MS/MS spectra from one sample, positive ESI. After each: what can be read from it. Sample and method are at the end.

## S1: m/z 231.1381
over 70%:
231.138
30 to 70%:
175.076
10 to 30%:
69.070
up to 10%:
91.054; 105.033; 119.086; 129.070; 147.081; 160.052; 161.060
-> Composition C15H19O2+; not identified further. Confidence 1.00. RT = 18.7 min.
Peak assignments: 231.138 precursor | 175.076 C11H11O2+ | 161.060 C10H9O2+ | 160.052 C10H8O2+• | 147.081 C10H11O+ | 129.070 C10H9+ | 119.086 C9H11+ | 105.033 C7H5O+ | 91.054 C7H7+ | 69.070 C5H9+

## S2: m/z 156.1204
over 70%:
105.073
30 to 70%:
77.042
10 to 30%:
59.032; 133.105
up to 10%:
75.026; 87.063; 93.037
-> Not annotated. RT = 19.3 min

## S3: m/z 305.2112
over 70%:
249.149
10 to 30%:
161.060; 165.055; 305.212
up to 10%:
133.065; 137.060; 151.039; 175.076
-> Formula C19H28O3, ion [M+H]+. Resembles Flavoglaucin (C(C)CCCCCc1c(O)cc(CC=C(C)C)c(O)c1C=O) but not peak for peak; possibly an isomer. Could also be CCCC=CCCc1c(O)cc(CCC(C)C)c(O)c1C=O. RT = 19.4 min.
Peak assignments: 305.212 precursor | 249.149 C15H21O3+ | 175.076 C11H11O2+ | 165.055 C9H9O3+ | 161.060 C10H9O2+ | 151.039 C8H7O3+ | 137.060 C8H9O2+ | 133.065 C9H9O+

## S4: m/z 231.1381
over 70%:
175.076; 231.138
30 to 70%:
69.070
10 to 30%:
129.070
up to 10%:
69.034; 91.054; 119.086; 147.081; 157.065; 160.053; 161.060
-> Ion C15H19O2+, likely [M+H]+ of C15H18O2; structure open. Confidence 0.79. RT = 19.0 min.
Peak assignments: 231.138 precursor | 175.076 C11H11O2+ | 161.060 C10H9O2+ | 157.065 C11H9O+ | 147.081 C10H11O+ | 129.070 C10H9+ | 119.086 C9H11+ | 91.054 C7H7+ | 69.070 C5H9+ | 69.034 C4H5O+

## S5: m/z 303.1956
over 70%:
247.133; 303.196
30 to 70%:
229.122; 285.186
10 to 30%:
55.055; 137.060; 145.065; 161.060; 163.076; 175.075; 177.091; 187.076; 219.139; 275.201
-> C19H26O3, [M+H]+, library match (level 2). SMILES CCCC=CC=Cc1c(O)cc(CCC(C)C)c(O)c1C=O. RT = 19.0 min.
Peak assignments: 303.196 precursor | 285.186 C19H25O2+ | 247.133 C15H19O3+ | 229.122 C15H17O2+ | 187.076 C12H11O2+ | 177.091 C11H13O2+ | 175.075 C11H11O2+ | 163.076 C10H11O2+ | 161.060 C10H9O2+ | 145.065 C10H9O+ | 137.060 C8H9O2+ | 55.055 C4H7+

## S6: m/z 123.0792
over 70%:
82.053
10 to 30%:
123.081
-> Not annotated. RT = 19.3 min

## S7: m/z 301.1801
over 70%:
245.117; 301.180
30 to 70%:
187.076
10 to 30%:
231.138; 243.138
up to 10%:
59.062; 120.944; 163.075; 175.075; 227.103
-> Composition C19H25O3+; not identified further. Confidence 1.00. RT = 18.7 min.
Peak assignments: 301.180 precursor | 245.117 C15H17O3+ | 243.138 C16H19O2+ | 231.138 C15H19O2+ | 187.076 C12H11O2+ | 175.075 C11H11O2+ | 163.075 C10H11O2+

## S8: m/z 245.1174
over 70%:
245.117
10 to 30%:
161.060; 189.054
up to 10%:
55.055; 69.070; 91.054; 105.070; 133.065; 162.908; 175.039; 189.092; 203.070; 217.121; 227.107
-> Composition C15H17O3+; not identified further. Confidence 1.00. RT = 19.0 min.
Peak assignments: 245.117 precursor | 227.107 C15H15O2+ | 203.070 C12H11O3+ | 189.092 C12H13O2+ | 189.054 C11H9O3+ | 175.039 C10H7O3+ | 161.060 C10H9O2+ | 133.065 C9H9O+ | 105.070 C8H9+ | 91.054 C7H7+ | 69.070 C5H9+ | 55.055 C4H7+

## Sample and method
Source: Camellia sinensis
MS platform: Thermo Q-Exactive Focus
Material: dark tea leaves
Data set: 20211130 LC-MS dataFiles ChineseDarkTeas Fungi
Tags: Chinese dark teas, fungi
MassIVE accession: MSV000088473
